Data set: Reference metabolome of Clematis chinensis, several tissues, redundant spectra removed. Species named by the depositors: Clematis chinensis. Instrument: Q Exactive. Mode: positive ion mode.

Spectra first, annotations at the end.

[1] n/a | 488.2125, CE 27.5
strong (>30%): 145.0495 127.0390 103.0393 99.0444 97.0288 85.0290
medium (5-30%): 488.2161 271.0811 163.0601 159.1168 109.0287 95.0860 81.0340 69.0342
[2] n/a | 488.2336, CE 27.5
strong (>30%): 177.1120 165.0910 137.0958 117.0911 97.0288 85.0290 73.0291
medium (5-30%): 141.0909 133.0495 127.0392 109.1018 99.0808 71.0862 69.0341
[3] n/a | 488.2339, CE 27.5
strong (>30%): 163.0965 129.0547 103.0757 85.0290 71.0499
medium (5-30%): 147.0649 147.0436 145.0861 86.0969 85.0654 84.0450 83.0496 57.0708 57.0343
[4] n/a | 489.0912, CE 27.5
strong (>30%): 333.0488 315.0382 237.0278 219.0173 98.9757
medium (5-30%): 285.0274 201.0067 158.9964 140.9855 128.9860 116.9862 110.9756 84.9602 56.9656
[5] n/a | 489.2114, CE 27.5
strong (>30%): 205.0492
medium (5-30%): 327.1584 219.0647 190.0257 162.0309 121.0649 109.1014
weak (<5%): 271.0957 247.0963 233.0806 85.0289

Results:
1 (488.2125): Ion C22H34NO11+, likely [M+NH4]+ of C22H30O11; structure open. Class: Saccharolipids.
Ranked candidates for C22H30O11 [M+NH4]+: C=CCc1ccc(OC2OC(COC(=O)CC(C)(O)CC(=O)O)C(O)C(O)C2O)c(OC)c1 (in silico), p=0.15 | something else, p=0.85
2 (488.2336): Ion C19H38NO13+, likely [M+NH4]+ of C19H34O13; structure open.
3 (488.2339): Assigned ions: 163.0965 C7H15O4+, 147.0649 C6H11O4+, 129.0547 C6H9O3+, 103.0757 C5H11O2+, 85.0290 C4H5O2+, 71.0499 C4H7O+. Ion C19H38NO13+, likely [M+NH4]+ of C19H34O13; structure open.
4 (489.0912): No confident match or formula.
5 (489.2114): Ion formula probably C26H33O9+.
